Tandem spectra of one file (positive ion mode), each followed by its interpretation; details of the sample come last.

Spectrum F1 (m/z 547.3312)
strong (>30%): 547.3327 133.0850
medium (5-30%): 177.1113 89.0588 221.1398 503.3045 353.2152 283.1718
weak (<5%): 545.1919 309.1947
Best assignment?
The ion is C24H51O13+. RT 2.7 min.
Peak assignments: 547.3327 C24H51O13+ (precursor); 503.3045 C22H47O12+ loss of C2H4O; 353.2152 C16H33O8+ loss of C8H18O5; 177.1113 C8H17O4+; 133.0850 C6H13O3+; 89.0588 C4H9O2+

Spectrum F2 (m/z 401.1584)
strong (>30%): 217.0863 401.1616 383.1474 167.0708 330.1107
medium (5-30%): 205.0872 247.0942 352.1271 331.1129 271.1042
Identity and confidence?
The ion is C22H25O7+. RT 3.1 min.
Candidates for C22H26O8 [M+H-H2O]+, with the chance of each: syringaresinol, COc1cc(C2OCC3C(c4cc(OC)c(O)c(OC)c4)OCC23)cc(OC)c1O: 0.25; other: 0.75
Peak assignments: 401.1616 C22H25O7+ (precursor); 383.1474 C22H23O6+ loss of H2O; 247.0942 C14H15O4+ loss of C8H10O3; 217.0863 C13H13O3+ loss of C9H12O4; 205.0872 C12H13O3+ loss of C10H12O4; 167.0708 C9H11O3+

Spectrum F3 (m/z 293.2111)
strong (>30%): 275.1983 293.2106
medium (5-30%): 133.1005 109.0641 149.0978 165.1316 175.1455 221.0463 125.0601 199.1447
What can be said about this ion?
The ion is C18H29O3+. RT 4.0 min.
Peak assignments: 293.2106 C18H29O3+ (precursor); 275.1983 C18H27O2+ loss of H2O; 133.1005 C10H13+ loss of C8H16O3; 125.0601 C7H9O2+ loss of C11H20O; 109.0641 C7H9O+ loss of C11H20O2

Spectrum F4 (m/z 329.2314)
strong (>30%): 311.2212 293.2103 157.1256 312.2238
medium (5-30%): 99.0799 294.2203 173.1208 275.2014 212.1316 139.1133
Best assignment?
The ion is C18H33O5+. RT 4.4 min.
Peak assignments: 311.2212 C18H31O4+ loss of H2O; 293.2103 C18H29O3+ loss of 2 H2O; 275.2014 C18H27O2+ loss of 3 H2O; 99.0799 C6H11O+

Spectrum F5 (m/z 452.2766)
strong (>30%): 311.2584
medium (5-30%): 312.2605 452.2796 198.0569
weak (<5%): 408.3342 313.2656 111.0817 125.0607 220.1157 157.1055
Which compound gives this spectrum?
Fragments are those of a lysophosphatidylethanolamine. Mass fits LPE 16:1, C21H42NO7P, as [M+H]+. The chain is known only by its carbons and double bonds. RT 5.3 min.
Peak assignments: 452.2796 C21H43NO7P+ (precursor); 311.2584 C19H35O3+ loss of C2H8NO4P

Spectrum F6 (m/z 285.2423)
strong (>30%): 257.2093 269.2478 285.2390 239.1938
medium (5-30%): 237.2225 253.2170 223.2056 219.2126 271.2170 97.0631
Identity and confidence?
The ion is C17H33O3+. RT 6.9 min.
Peak assignments: 285.2390 C17H33O3+ (precursor); 257.2093 C15H29O3+ loss of C2H4; 253.2170 C16H29O2+ loss of CH4O; 237.2225 C16H29O+ loss of CH4O2; 223.2056 C15H27O+ loss of C2H6O2

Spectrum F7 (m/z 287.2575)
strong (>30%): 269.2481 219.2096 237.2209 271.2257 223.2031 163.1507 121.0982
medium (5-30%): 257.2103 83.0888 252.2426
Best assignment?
The ion is C17H35O3+. Likely class: Fatty Acyls. RT 7.0 min.
Candidates for C17H34O3 [M+H]+, with the chance of each: Methyl 16-hydroxyhexadecanoate, COC(=O)CCCCCCCCCCCCCCCO: 0.19; methyl 9-hydroxyhexadecanoate, CCCCCCCC(O)CCCCCCCC(=O)OC: 0.06; methyl 7-hydroxyhexadecanoate, CCCCCCCCCC(O)CCCCCC(=O)OC: 0.06; methyl (S)-3-hydroxypalmitate, CCCCCCCCCCCCCC(O)CC(=O)OC: 0.05; other: 0.64
Peak assignments: 271.2257 C16H31O3+ loss of CH4; 269.2481 C17H33O2+ loss of H2O; 257.2103 C15H29O3+ loss of C2H6; 237.2209 C16H29O+ loss of CH6O2; 219.2096 C16H27+ loss of CH8O3

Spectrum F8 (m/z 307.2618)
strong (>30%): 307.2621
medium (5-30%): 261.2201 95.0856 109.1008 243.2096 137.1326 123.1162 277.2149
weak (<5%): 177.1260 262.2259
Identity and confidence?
Level 3: C20H34O2 | [M+H]+ | FA 18:3 ethyl ester or isomer. RT 7.1 min.
Peak assignments: 307.2621 C20H35O2+ (precursor); 261.2201 C18H29O+ loss of C2H6O; 243.2096 C18H27+ loss of C2H8O2; 177.1260 C12H17O+ loss of C8H18O; 137.1326 C10H17+ loss of C10H18O2; 123.1162 C9H15+ loss of C11H20O2; 109.1008 C8H13+ loss of C12H22O2; 95.0856 C7H11+

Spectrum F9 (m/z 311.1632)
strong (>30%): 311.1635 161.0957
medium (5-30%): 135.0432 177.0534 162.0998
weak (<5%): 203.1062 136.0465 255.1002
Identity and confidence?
[M+H]+, C20H22O3, COc1ccc(C(=O)CC(=O)c2ccc(C(C)(C)C)cc2)cc1, Avobenzone [level 2] Stereochemistry is not determined. RT 7.2 min.
Peak assignments: 311.1635 C20H23O3+ (precursor); 255.1002 C16H15O3+ loss of C4H8; 203.1062 C13H15O2+ loss of C7H8O; 177.0534 C10H9O3+ loss of C10H14; 161.0957 C11H13O+ loss of C9H10O2; 135.0432 C8H7O2+ methylenedioxybenzyl or methoxybenzoyl

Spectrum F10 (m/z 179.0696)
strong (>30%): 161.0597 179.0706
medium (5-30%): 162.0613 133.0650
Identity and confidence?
The ion is C10H11O3+. May be an in-source fragment. RT 7.3 min.
Peak assignments: 179.0706 C10H11O3+ (precursor); 161.0597 C10H9O2+ loss of H2O; 133.0650 C9H9O+ loss of CH2O2

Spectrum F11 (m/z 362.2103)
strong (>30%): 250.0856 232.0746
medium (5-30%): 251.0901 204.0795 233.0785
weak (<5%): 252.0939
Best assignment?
Neutral formula C24H27NO2 ([M+H]+); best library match Octocrylene, SMILES CCCCC(CC)COC(=O)C(C#N)=C(c1ccccc1)c1ccccc1. Isomers are not excluded. RT 7.3 min.
Peak assignments: 250.0856 C16H12NO2+ loss of C8H16; 232.0746 C16H10NO+ loss of C8H18O; 204.0795 C15H10N+ loss of C9H18O2

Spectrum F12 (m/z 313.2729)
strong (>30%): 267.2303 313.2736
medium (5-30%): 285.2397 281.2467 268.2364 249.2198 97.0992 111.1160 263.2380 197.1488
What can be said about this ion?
The ion is C19H37O3+. RT 7.5 min.
Peak assignments: 313.2736 C19H37O3+ (precursor); 285.2397 C17H33O3+ loss of C2H4; 281.2467 C18H33O2+ loss of CH4O; 267.2303 C17H31O2+ loss of C2H6O; 263.2380 C18H31O+ loss of CH6O2; 249.2198 C17H29O+ loss of C2H8O2; 111.1160 C8H15+

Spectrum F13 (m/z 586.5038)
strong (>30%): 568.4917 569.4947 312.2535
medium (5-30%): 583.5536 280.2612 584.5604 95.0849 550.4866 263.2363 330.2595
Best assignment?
The ion is C34H68NO6+. RT 7.9 min.
Peak assignments: 568.4917 C34H66NO5+ loss of H2O; 312.2535 C18H34NO3+; 280.2612 C18H34NO+; 263.2363 C18H31O+; 95.0849 C7H11+

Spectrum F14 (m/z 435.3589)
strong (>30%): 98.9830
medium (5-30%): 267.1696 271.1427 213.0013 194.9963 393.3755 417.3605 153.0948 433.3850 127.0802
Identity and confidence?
The ion is C24H52O4P+. RT 8.6 min.
Candidates for C24H51O4P [M+H]+, with the chance of each: Tris(2-ethylhexyl)phosphate, CCCCC(CC)COP(=O)(OCC(CC)CCCC)OCC(CC)CCCC: 0.25; didodecyl hydrogen phosphate, CCCCCCCCCCCCOP(=O)(O)OCCCCCCCCCCCC: 0.07; trioctyl phosphate, CCCCCCCCOP(=O)(OCCCCCCCC)OCCCCCCCC: 0.05; tetracosyl dihydrogen phosphate, CCCCCCCCCCCCCCCCCCCCCCCCOP(=O)(O)O: 0.03; other: 0.60
Peak assignments: 267.1696 C12H28O4P+ loss of C12H24; 98.9830 H4O4P+

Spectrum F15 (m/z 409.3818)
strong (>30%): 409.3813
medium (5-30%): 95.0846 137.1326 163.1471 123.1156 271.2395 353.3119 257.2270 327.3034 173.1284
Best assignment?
The ion is C30H49+. RT 9.3 min.
Peak assignments: 409.3813 C30H49+ (precursor); 327.3034 C24H39+ loss of C6H10; 271.2395 C20H31+ loss of C10H18; 257.2270 C19H29+ loss of C11H20; 163.1471 C12H19+; 137.1326 C10H17+; 123.1156 C9H15+; 95.0846 C7H11+

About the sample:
Species: Homo sapiens
MS platform: maXis
Preparation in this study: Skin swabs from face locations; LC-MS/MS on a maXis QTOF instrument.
Sample metadata: treatment: Colgate facial cleanser; time: day 1, 8 hours after first use; material: facial skin swab
Data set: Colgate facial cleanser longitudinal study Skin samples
Keywords: Facial cleanser, skin, temporal
MassIVE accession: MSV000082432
